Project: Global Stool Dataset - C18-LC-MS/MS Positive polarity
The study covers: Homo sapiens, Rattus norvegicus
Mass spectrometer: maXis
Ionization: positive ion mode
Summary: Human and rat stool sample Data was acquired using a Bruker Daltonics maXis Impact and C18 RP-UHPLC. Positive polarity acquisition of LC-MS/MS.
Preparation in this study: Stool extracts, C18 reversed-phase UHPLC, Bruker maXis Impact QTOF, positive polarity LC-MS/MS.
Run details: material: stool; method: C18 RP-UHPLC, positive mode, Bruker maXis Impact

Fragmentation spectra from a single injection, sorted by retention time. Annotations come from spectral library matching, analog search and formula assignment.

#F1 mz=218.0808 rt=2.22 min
218.081 32% "C12H12NO3+ precursor", 206.079 6%, 205.072 58% "C11H11NO3+•", 204.064 19% "C11H10NO3+ loss of CH2", 203.057 100% "C11H9NO3+•",
202.050 5% "C11H8NO3+ loss of CH4", 188.046 10% "C11H8O3+•", 177.057 8%, 176.045 5%, 175.061 11% "C10H9NO2+•",
174.054 16% "C10H8NO2+ loss of C2H4O", 174.030 6%, 148.074 7% "C9H10NO+ loss of C3H2O2", 147.067 25% "C9H9NO+•", 146.060 20% "C9H8NO+ loss of C3H4O2",
145.052 15% "C9H7NO+•", 118.065 7% "C8H8N+ loss of C4H4O3", 117.059 12%
Call: The ion is C12H12NO3+.

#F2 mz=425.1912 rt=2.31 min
391.185 27%, 389.169 58% "C20H25N2O6+ loss of 2 H2O", 343.163 59% "C19H23N2O4+ loss of CH6O4", 341.152 66%, 292.110 41% "C19H16O3+•",
265.126 37%, 264.123 100% "C14H18NO4+ loss of C6H11NO4", 246.109 30%, 244.099 21% "C17H12N2+•", 216.121 40% "C10H18NO4+",
213.124 49% "C10H17N2O3+", 198.095 26%, 177.055 26% "C10H9O3+", 150.090 46%, 144.081 25% "C10H10N+",
120.081 37% "C8H10N+", 116.069 32% "C5H10NO2+", 110.070 24%
Call: Ion C20H29N2O8+, likely [M+H]+ of C20H28N2O8; structure open.
Chance of each structure for C20H28N2O8 [M+H]+: O=C(CNC(Cc1ccccc1)C(=O)N1CCCC1C(=O)O)C(O)C(O)C(O)CO (in silico) (0.09); O=C(O)C1CCCN1C(=O)C(Cc1ccccc1)NCC1(O)OC(CO)C(O)C1O (in silico) (0.06); other (0.85)

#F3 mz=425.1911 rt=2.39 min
407.186 16%, 389.171 88% "C20H25N2O6+ loss of 2 H2O", 343.169 26%, 341.148 67% "C19H21N2O4+ loss of CH8O4", 282.136 16% "C17H18N2O2+•",
265.125 17%, 264.122 100% "C14H18NO4+ loss of C6H11NO4", 263.136 37%, 247.119 18% "C14H17NO3+•", 246.110 40%,
244.098 23% "C17H12N2+•", 216.121 16% "C10H18NO4+", 215.136 41%, 198.091 27% "C13H12NO+", 162.093 16%,
150.093 23%, 120.081 31% "C8H10N+", 116.071 32% "C5H10NO2+"
Call: Ion C20H29N2O8+, likely [M+H]+ of C20H28N2O8; structure open.
Chance of each structure for C20H28N2O8 [M+H]+: O=C(CNC(Cc1ccccc1)C(=O)N1CCCC1C(=O)O)C(O)C(O)C(O)CO (in silico) (0.19); O=C(O)C1CCCN1C(=O)C(Cc1ccccc1)NCC1(O)OC(CO)C(O)C1O (in silico) (0.04); other (0.77)

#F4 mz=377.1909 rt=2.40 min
341.171 38% "C16H25N2O6+ loss of 2 H2O", 323.155 8%, 279.139 10%, 258.146 10%, 257.147 42%,
244.116 9% "C11H18NO5+ loss of C5H11NO3", 232.117 51% "C10H18NO5+ loss of C6H11NO3", 224.090 13%, 216.092 11%, 215.139 32% "C10H19N2O3+ loss of C6H10O5",
214.106 31% "C10H16NO4+ loss of C6H13NO4", 196.097 28% "C10H14NO3+ loss of C6H15NO5", 178.083 8%, 151.078 9%, 150.091 8% "C9H12NO+",
142.085 10% "C7H12NO2+", 113.077 10%, 112.076 100% "C6H10NO+"
Call: Ion C16H29N2O8+, likely [M+H]+ of C16H28N2O8; structure open. Likely class: Carboxylic acids and derivatives.
Chance of each structure for C16H28N2O8 [M+H]+: CC(C)C(NC(=O)C1CCCN1CC1(O)OC(CO)C(O)C1O)C(=O)O (in silico) (0.12); CC(C)C(NC(=O)C1CCCN1CC(=O)C(O)C(O)C(O)CO)C(=O)O (in silico) (0.07); other (0.81)

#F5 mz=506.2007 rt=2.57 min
506.201 23% "C25H32NO10+ precursor", 369.131 9% "C21H21O6+ loss of C4H11NO4", 368.131 27% "C17H22NO8+ loss of C8H10O2", 331.171 26%, 330.169 75% "C19H24NO4+ loss of C6H8O6",
316.148 11%, 300.129 10%, 299.126 27% "C18H19O4+", 287.124 11%, 233.127 12%,
226.119 10%, 201.122 30%, 193.103 15%, 192.101 100% "C11H14NO2+", 175.075 13% "C11H11O2+",
173.127 16%, 137.058 19% "C8H9O2+", 136.077 9%
Call: Ion C25H32NO10+, likely [M+H]+ of C25H31NO10; structure open.

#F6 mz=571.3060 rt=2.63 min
329.176 6%, 323.193 18%, 243.134 24%, 232.112 5% "C17H14N+", 231.113 19%,
230.112 100% "C9H16N3O4+", 225.122 9% "C11H17N2O3+", 224.110 5%, 216.139 10%, 215.138 40% "C10H19N2O3+",
213.119 14% "C5H17N4O5+", 213.087 13%, 197.124 9% "C5H17N4O4+", 164.104 6%, 143.118 6% "C7H15N2O+",
133.060 8% "C4H9N2O3+", 116.071 5% "C5H10NO2+", 110.068 5%
Call: Ion C25H43N6O9+, likely [M+H]+ of C25H42N6O9; structure open. Likely class: Polypeptides.
Chance of each structure for C25H42N6O9 [M+H]+: CCC(C)C(NC(=O)C(N)CCC(=O)O)C(=O)NC(C(=O)N1CCCC1C(=O)NC(CC(N)=O)C(=O)O)C(C)C (0.49); other (0.51)

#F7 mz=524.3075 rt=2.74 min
471.195 5%, 450.063 5%, 343.170 8%, 316.184 5%, 315.174 25%,
314.171 100% "C14H24N3O5+", 308.194 6%, 296.153 5%, 255.141 5%, 217.116 65%,
214.124 5%, 211.142 15%, 195.110 10%, 184.153 7%, 183.148 32%,
156.076 5% "C6H10N3O2+", 120.064 5% "C4H10NO3+", 116.071 6% "C5H10NO2+"
Call: Ion C25H42N5O7+, likely [M+H]+ of C25H41N5O7; structure open.
Chance of each structure for C25H41N5O7 [M+H]+: CCC(C)C(NC(=O)C1CCCN1)C(=O)N1CCCC1C(=O)N1CCCC1C(=O)NC(C(=O)O)C(C)O (in silico) (0.16); CC(C)CC(NC(=O)C1CCCN1)C(=O)N1CCCC1C(=O)N1CCCC1C(=O)NC(C(=O)O)C(C)O (in silico) (0.08); other (0.76)

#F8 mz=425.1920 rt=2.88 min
407.180 9% "C20H27N2O7+ loss of H2O", 390.173 9%, 389.169 54% "C20H25N2O6+ loss of 2 H2O", 342.151 10%, 341.149 46% "C19H21N2O4+ loss of CH8O4",
265.126 14%, 264.122 100% "C14H18NO4+ loss of C6H11NO4", 263.138 16% "C14H19N2O3+ loss of C6H10O5", 247.118 9% "C11H19O6+ loss of C9H10N2O2", 246.112 17% "C14H16NO3+ loss of C6H13NO5",
242.101 7% "C11H16NO5+ loss of C9H13NO3", 228.101 14% "C14H14NO2+ loss of C6H15NO6", 202.086 6% "C12H12NO2+", 198.091 14% "C13H12NO+", 162.090 8% "C10H12NO+",
132.080 9% "C9H10N+", 120.080 18% "C8H10N+", 116.070 16% "C5H10NO2+"
Call: Ion C20H29N2O8+, likely [M+H]+ of C20H28N2O8; structure open.
Chance of each structure for C20H28N2O8 [M+H]+: O=C(CNC(Cc1ccccc1)C(=O)N1CCCC1C(=O)O)C(O)C(O)C(O)CO (in silico) (0.19); O=C(O)C1CCCN1C(=O)C(Cc1ccccc1)NCC1(O)OC(CO)C(O)C1O (in silico) (0.04); other (0.77)

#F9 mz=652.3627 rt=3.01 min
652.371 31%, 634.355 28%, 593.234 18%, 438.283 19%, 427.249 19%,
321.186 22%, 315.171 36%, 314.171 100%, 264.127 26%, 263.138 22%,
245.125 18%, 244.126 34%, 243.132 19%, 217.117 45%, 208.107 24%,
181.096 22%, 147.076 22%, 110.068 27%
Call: Unassigned.

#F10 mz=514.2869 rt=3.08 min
514.287 16% "C23H40N5O8+ precursor", 415.218 42% "C18H31N4O7+ loss of C5H9NO", 383.195 22% "C22H27N2O4+ loss of CH13N3O4", 355.200 11% "C21H27N2O3+ loss of C2H13N3O5", 342.165 12% "C15H24N3O6+ loss of C8H16N2O2",
302.131 12% "C7H20N5O8+", 300.157 11%, 284.124 100% "C12H18N3O5+", 243.136 28%, 215.139 13% "C10H19N2O3+",
213.122 15% "C10H17N2O3+", 198.128 10% "C14H16N+", 197.128 15% "C10H17N2O2+", 173.127 10%, 169.131 22%,
155.080 45% "C5H9N5O+•", 132.099 16%, 127.085 15%
Call: Ion C23H40N5O8+, likely [M+H]+ of C23H39N5O8; structure open.

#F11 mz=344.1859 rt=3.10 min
344.185 100% "C20H26NO4+ precursor", 342.134 21%, 301.144 12% "C18H21O4+ loss of C2H5N", 299.125 50% "C18H19O4+ loss of C2H7N", 267.100 16% "C17H15O3+ loss of C3H11NO",
263.072 17%, 235.075 19%, 207.080 18%, 193.106 17%, 192.107 12%,
177.078 19% "C10H11NO2+•", 176.072 35%, 175.076 46% "C11H11O2+ loss of C9H15NO2", 151.075 30% "C9H11O2+ loss of C11H15NO2", 149.061 13%,
143.049 29% "C10H7O+", 138.063 13%, 137.061 88% "C8H9O2+"
Call: The ion is C20H26NO4+. Likely class: Isoquinolines and derivatives.

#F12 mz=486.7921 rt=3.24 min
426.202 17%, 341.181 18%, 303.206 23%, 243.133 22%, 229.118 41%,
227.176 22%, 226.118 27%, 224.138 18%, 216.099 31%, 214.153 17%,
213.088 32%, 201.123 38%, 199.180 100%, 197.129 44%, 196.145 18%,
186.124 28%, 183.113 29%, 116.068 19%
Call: Not annotated.

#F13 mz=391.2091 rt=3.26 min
356.189 10%, 355.188 54% "C17H27N2O6+ loss of 2 H2O", 309.185 6%, 272.170 11%, 271.167 48% "C13H23N2O4+ loss of C4H8O4",
258.135 8%, 233.120 8%, 232.119 48% "C10H18NO5+ loss of C7H13NO3", 229.156 43% "C11H21N2O3+ loss of C6H10O5", 224.091 12%,
214.108 29% "C10H16NO4+ loss of C7H15NO4", 196.097 21% "C10H14NO3+ loss of C7H17NO5", 178.086 14% "C10H12NO2+", 166.089 8%, 150.092 6%,
142.087 13%, 113.078 7%, 112.077 100% "C6H10NO+"
Call: Ion C17H31N2O8+, likely [M+H]+ of C17H30N2O8; structure open.

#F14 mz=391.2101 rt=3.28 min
356.194 8%, 355.187 54% "C17H27N2O6+ loss of 2 H2O", 272.169 10%, 271.167 50% "C13H23N2O4+ loss of C4H8O4", 233.124 10%,
232.119 57%, 229.156 41%, 225.161 8% "C12H21N2O2+ loss of C5H10O6", 215.109 10%, 214.107 31% "C10H16NO4+ loss of C7H15NO4",
212.128 8% "C11H18NO3+ loss of C6H13NO5", 209.127 7% "C11H17N2O2+ loss of C6H14O6", 196.097 14% "C10H14NO3+ loss of C7H17NO5", 183.149 8% "C10H19N2O+", 178.087 11% "C10H12NO2+",
142.087 13% "C7H12NO2+", 113.078 7%, 112.076 100% "C6H10NO+"
Call: Ion C17H31N2O8+, likely [M+H]+ of C17H30N2O8; structure open.

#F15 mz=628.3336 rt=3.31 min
416.224 24%, 415.220 100%, 398.216 7%, 318.167 6%, 302.137 11%,
285.130 7%, 284.125 45%, 261.146 5%, 256.131 12%, 244.135 7%,
243.135 19%, 214.119 7% "C9H16N3O3+", 197.129 6% "C10H17N2O2+", 187.072 10% "C8H7N6+", 186.124 23% "C8H16N3O2+",
155.082 31%, 132.103 4%, 127.087 7% "C6H11N2O+"
Call: Ion C27H46N7O10+, likely [M+H]+ of C27H45N7O10; structure open.
Chance of each structure for C27H45N7O10 [M+H]+: CCC(C)C(NC(=O)C(CCC(=O)O)NC(=O)CNC(=O)C1CCCN1C(=O)C(NC(=O)C(N)CC(N)=O)C(C)C)C(=O)O (in silico) (0.08); CC(C)CC(NC(=O)C(CCC(=O)O)NC(=O)CNC(=O)C1CCCN1C(=O)C(NC(=O)C(N)CC(N)=O)C(C)C)C(=O)O (in silico) (0.03); other (0.89)

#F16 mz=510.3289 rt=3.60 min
395.267 12%, 367.272 10% "C24H35N2O+ loss of CH9N3O5", 298.207 4%, 297.200 9%, 296.197 77% "C15H26N3O3+",
296.100 3%, 229.155 4% "C11H21N2O3+", 215.140 4%, 213.125 4%, 200.152 3%,
199.142 7%, 198.131 16%, 197.128 100% "C10H17N2O2+", 171.148 9% "C9H19N2O+", 170.135 10%,
169.134 56% "C9H17N2O+", 116.071 11% "C5H10NO2+", 110.070 3%
Call: Ion C25H44N5O6+, likely [M+H]+ of C25H43N5O6; structure open.
Chance of each structure for C25H43N5O6 [M+H]+: CC(C)C(NC(=O)C1CCCN1)C(=O)NC(C(=O)NC(C(=O)N1CCCC1C(=O)O)C(C)C)C(C)C (in silico) (0.16); CC(C)C(N)C(=O)NC(C(=O)N1CCCC1C(=O)NC(C(=O)N1CCCC1C(=O)O)C(C)C)C(C)C (0.08); CC(C)C(N)C(=O)NC(C(=O)NC(C(=O)N1CCCC1C(=O)N1CCCC1C(=O)O)C(C)C)C(C)C (0.07); other (0.69)

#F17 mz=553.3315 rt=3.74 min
553.334 33% "C26H45N6O7+ precursor", 440.245 12%, 343.198 14% "C15H27N4O5+", 326.170 18% "C15H24N3O5+", 325.184 27%,
309.144 20% "C15H21N2O5+", 308.158 6%, 267.133 8%, 264.133 9% "C13H18N3O3+", 239.139 9% "C12H19N2O3+",
230.157 14%, 229.153 100% "C11H21N2O3+", 212.102 54% "C9H14N3O3+", 211.144 17% "C11H19N2O2+", 195.074 6%,
184.107 17%, 183.145 12%, 167.082 17% "C8H11N2O2+"
Call: Ion C26H45N6O7+, likely [M+H]+ of C26H44N6O7; structure open.

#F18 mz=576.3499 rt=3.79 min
576.346 16% "C28H46N7O6+ precursor", 462.290 9%, 461.284 8% "C23H37N6O4+ loss of C5H9NO2", 327.214 7%, 326.206 29%,
252.155 14%, 251.149 75%, 229.155 16% "C11H21N2O3+", 224.158 21%, 223.155 100%,
212.147 7%, 211.144 78% "C11H19N2O2+", 184.154 8%, 183.149 58% "C10H19N2O+", 178.133 26% "C10H16N3+",
138.066 13% "C6H8N3O+", 116.070 19% "C5H10NO2+", 110.072 39% "C5H8N3+"
Call: Ion C28H46N7O6+, likely [M+H]+ of C28H45N7O6; structure open.
Chance of each structure for C28H45N7O6 [M+H]+: CC(C)CC(NC(=O)C1CCCN1C(=O)C(CC(C)C)NC(=O)C(N)Cc1cnc[nH]1)C(=O)N1CCCC1C(=O)O (0.13); CCC(C)C(NC(=O)C1CCCN1C(=O)C(NC(=O)C(N)Cc1cnc[nH]1)C(C)CC)C(=O)N1CCCC1C(=O)O (in silico) (0.04); CCC(C)C(NC(=O)C(N)Cc1cnc[nH]1)C(=O)N1CCCC1C(=O)NC(CC(C)C)C(=O)N1CCCC1C(=O)O (in silico) (0.03); other (0.80)

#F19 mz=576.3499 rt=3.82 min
461.288 12%, 327.209 10%, 326.206 37%, 252.153 15%, 251.150 100%,
229.154 14% "C11H21N2O3+", 224.158 21%, 223.155 94%, 212.147 20%, 211.144 75% "C11H19N2O2+",
206.128 11% "C11H16N3O+", 184.149 14%, 183.148 74% "C10H19N2O+", 178.133 18% "C10H16N3+", 138.064 12%,
127.042 10% "C9H5N+•", 116.072 21%, 110.071 48% "C5H8N3+"
Call: Ion C28H46N7O6+, likely [M+H]+ of C28H45N7O6; structure open.
Chance of each structure for C28H45N7O6 [M+H]+: CC(C)CC(NC(=O)C1CCCN1C(=O)C(CC(C)C)NC(=O)C(N)Cc1cnc[nH]1)C(=O)N1CCCC1C(=O)O (0.13); CCC(C)C(NC(=O)C1CCCN1C(=O)C(NC(=O)C(N)Cc1cnc[nH]1)C(C)CC)C(=O)N1CCCC1C(=O)O (in silico) (0.04); CCC(C)C(NC(=O)C(N)Cc1cnc[nH]1)C(=O)N1CCCC1C(=O)NC(CC(C)C)C(=O)N1CCCC1C(=O)O (in silico) (0.03); other (0.80)

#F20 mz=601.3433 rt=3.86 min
566.323 27%, 565.320 55% "C28H45N4O8+ loss of 2 H2O", 547.305 47% "C25H45N3O10+•", 518.300 27%, 517.301 49%,
341.178 36%, 337.174 29% "C17H25N2O5+", 326.206 99% "C16H28N3O4+", 309.181 74% "C16H25N2O4+", 291.169 39% "C16H23N2O3+",
261.158 52% "C15H21N2O2+", 248.149 30% "C11H22NO5+", 244.127 32% "C10H18N3O4+", 230.139 100% "C11H20NO4+", 229.153 70% "C11H21N2O3+",
212.127 30% "C11H18NO3+", 194.115 31%, 147.074 29%
Call: Ion C28H49N4O10+, likely [M+H]+ of C28H48N4O10; structure open. Likely class: Polypeptides.

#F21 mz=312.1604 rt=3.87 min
312.160 27% "C19H22NO3+ precursor", 281.121 17%, 266.093 49% "C17H14O3+•", 255.102 26% "C16H15O3+ loss of C3H7N", 252.074 23%,
251.071 100%, 249.090 38% "C17H13O2+ loss of C2H9NO", 240.077 19% "C15H12O3+•", 239.071 17% "C15H11O3+ loss of C4H11N", 237.092 17% "C16H13O2+ loss of C3H9NO",
234.067 19% "C16H10O2+•", 223.077 17%, 221.096 45% "C16H13O+ loss of C3H9NO2", 218.073 26% "C16H10O+•", 217.064 13% "C16H9O+ loss of C3H13NO2",
206.072 17% "C15H10O+•", 205.067 15%, 195.080 28% "C14H11O+ loss of C5H11NO2"
Call: Level 3: C19H21NO3 | [M+H]+ | Thebaine or isomer | COC1=CC=C2C3Cc4ccc(OC)c5c4C2(CCN3C)C1O5

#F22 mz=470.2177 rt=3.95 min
470.216 8% "C26H32NO7+ precursor", 442.166 6%, 294.184 19% "C20H24NO+ loss of C6H8O6", 277.177 15%, 276.175 84% "C20H22N+ loss of C6H10O7",
249.126 6% "C18H17O+", 232.119 16%, 231.116 100% "C18H15+", 229.102 8% "C18H13+", 222.098 7% "C8H16NO6+",
217.097 8%, 216.093 49% "C17H12+•", 215.085 11% "C17H11+", 205.100 13% "C16H13+", 203.085 5% "C16H11+",
191.086 6% "C15H11+", 179.086 12% "C14H11+", 153.069 6% "C12H9+"
Call: Ion C26H32NO7+, likely [M+H]+ of C26H31NO7; structure open.
Chance of each structure for C26H31NO7 [M+H]+: CN(C)CCC=C1c2ccccc2CC(OC2OC(C(=O)O)C(O)C(O)C2O)c2ccccc21 (in silico) (0.18); C[N+](C)(CCC=C1c2ccccc2CC(O)c2ccccc21)C1OC(C(=O)[O-])C(O)C(O)C1O (0.09); other (0.73)

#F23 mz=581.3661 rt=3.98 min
581.364 35% "C28H49N6O7+ precursor", 385.246 14%, 368.236 13% "C15H34N3O7+", 367.236 20% "C20H33NO5+•", 310.213 23% "C16H28N3O3+",
273.159 13% "C16H21N2O2+", 272.162 38%, 216.143 9%, 215.138 88% "C10H19N2O3+", 198.130 15%,
197.128 100% "C10H17N2O2+", 180.106 8%, 170.136 13%, 169.134 83% "C9H17N2O+", 155.082 18% "C7H11N2O2+",
148.112 6% "C10H14N+", 147.076 8% "C5H11N2O3+", 129.065 8% "C5H9N2O2+"
Call: Ion C28H49N6O7+, likely [M+H]+ of C28H48N6O7; structure open. Likely class: Polypeptides.
Chance of each structure for C28H48N6O7 [M+H]+: CC(C)CC(NC(=O)C(NC(=O)C1CCCN1)C(C)C)C(=O)NCC(=O)N1CCCC1C(=O)NC(C(=O)O)C(C)C (0.19); other (0.81)

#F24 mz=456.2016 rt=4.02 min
454.183 11%, 294.181 15% "C17H26O4+•", 280.168 9% "C19H22NO+ loss of C6H8O6", 277.176 9%, 276.172 30%,
263.164 22%, 262.158 100% "C19H20N+ loss of C6H10O7", 245.126 8%, 232.118 9%, 231.115 99% "C18H15+",
229.153 16%, 216.094 35% "C17H12+•", 215.085 11% "C17H11+", 205.099 22% "C16H13+", 201.118 10%,
191.085 15% "C15H11+", 183.109 8%, 147.044 8% "C9H7O2+"
Call: Ion C25H30NO7+, likely [M+H]+ of C25H29NO7; structure open.
Chance of each structure for C25H29NO7 [M+H]+: CNCCC=C1c2ccccc2CC(OC2OC(C(=O)O)C(O)C(O)C2O)c2ccccc21 (0.45); CN(CCC=C1c2ccccc2CC(O)c2ccccc21)C1OC(C(=O)O)C(O)C(O)C1O (0.35); other (0.20)

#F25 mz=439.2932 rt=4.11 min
439.289 5% "C22H39N4O5+ precursor", 326.212 6% "C21H28NO2+ loss of CH11N3O3", 324.229 11%, 261.031 3%, 255.171 4%,
229.155 19% "C11H21N2O3+", 213.151 5%, 212.148 15%, 211.145 93% "C11H19N2O2+", 204.101 5% "C12H14NO2+",
197.131 4%, 194.118 4%, 184.152 10%, 183.150 100% "C10H19N2O+", 147.044 5% "C9H7O2+",
126.055 6% "C6H8NO2+", 117.882 3%, 116.071 18% "C5H10NO2+"
Call: Ion C22H39N4O5+, likely [M+H]+ of C22H38N4O5; structure open.
Chance of each structure for C22H38N4O5 [M+H]+: CCC(C)C(N)C(=O)N1CCCC1C(=O)NC(CC(C)C)C(=O)N1CCCC1C(=O)O (in silico) (0.04); CC(C)CC(N)C(=O)N1CCCC1C(=O)NC(CC(C)C)C(=O)N1CCCC1C(=O)O (in silico) (0.04); CCC(C)C(N)C(=O)N1CCCC1C(=O)NC(C(=O)N1CCCC1C(=O)O)C(C)CC (in silico) (0.03); other (0.89)

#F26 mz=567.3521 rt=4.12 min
567.351 15% "C27H47N6O7+ precursor", 454.270 12% "C26H36N3O4+ loss of CH11N3O3", 453.289 12%, 452.289 32%, 424.295 19% "C26H38N3O2+ loss of CH9N3O5",
340.207 22%, 339.204 100%, 321.193 19%, 311.208 12%, 229.153 11% "C11H21N2O3+",
227.121 13%, 226.119 75%, 214.154 12% "C10H20N3O2+", 211.145 26% "C11H19N2O2+", 198.124 18% "C9H16N3O2+",
183.150 13%, 116.072 14%, 101.071 26% "C4H9N2O+"
Call: Ion C27H47N6O7+, likely [M+H]+ of C27H46N6O7; structure open.

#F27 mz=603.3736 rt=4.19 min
454.265 15% "C21H36N5O6+ loss of C6H15NO3", 359.193 16% "C15H27N4O6+", 341.183 57%, 323.172 48%, 296.197 27% "C15H26N3O3+",
284.161 29% "C13H22N3O4+", 272.161 28% "C12H22N3O4+", 254.151 24%, 245.185 21% "C12H25N2O3+", 213.125 40% "C13H15N3+•",
201.123 23% "C9H17N2O3+", 197.129 29% "C10H17N2O2+", 189.087 16%, 173.128 29% "C8H17N2O2+", 171.113 100% "C8H15N2O2+",
171.077 30% "C7H11N2O3+", 169.134 20% "C9H17N2O+", 143.118 67% "C7H15N2O+"
Call: Ion C27H51N6O9+, likely [M+H]+ of C27H50N6O9; structure open.

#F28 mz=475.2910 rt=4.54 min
376.225 4%, 299.137 3%, 263.138 7% "C14H19N2O3+", 247.143 4% "C14H19N2O2+", 246.130 3%,
245.128 8% "C14H17N2O2+", 230.158 21%, 229.155 100% "C11H21N2O3+", 219.148 15% "C13H19N2O+", 218.138 3%,
217.134 13% "C13H17N2O+", 211.143 10% "C11H19N2O2+", 187.102 3%, 183.147 13%, 121.085 4%,
120.081 35% "C8H10N+", 116.071 10% "C5H10NO2+", 110.070 3%
Call: Ion C25H39N4O5+, likely [M+H]+ of C25H38N4O5; structure open.
Chance of each structure for C25H38N4O5 [M+H]+: CCC(C)C(NC(=O)C1CCCN1C(=O)C(Cc1ccccc1)NC(=O)C(N)C(C)C)C(=O)O (in silico) (0.12); CC(C)CC(NC(=O)C1CCCN1C(=O)C(Cc1ccccc1)NC(=O)C(N)C(C)C)C(=O)O (in silico) (0.05); other (0.83)

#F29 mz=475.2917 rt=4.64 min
376.221 3%, 369.183 3%, 299.139 4% "C17H19N2O3+ loss of C8H20N2O2", 269.148 2%, 247.146 7%,
246.130 3%, 245.125 5%, 230.158 12%, 229.155 100% "C11H21N2O3+", 220.158 3%,
219.151 21%, 217.133 5% "C13H17N2O+", 215.140 3%, 188.070 5% "C11H10NO2+", 171.115 4% "C13H15+",
143.114 7%, 133.105 3%, 120.081 29% "C8H10N+"
Call: Ion C25H39N4O5+, likely [M+H]+ of C25H38N4O5; structure open.
Chance of each structure for C25H38N4O5 [M+H]+: CCC(C)C(NC(=O)C1CCCN1C(=O)C(Cc1ccccc1)NC(=O)C(N)C(C)C)C(=O)O (in silico) (0.12); CC(C)CC(NC(=O)C1CCCN1C(=O)C(Cc1ccccc1)NC(=O)C(N)C(C)C)C(=O)O (in silico) (0.05); other (0.83)
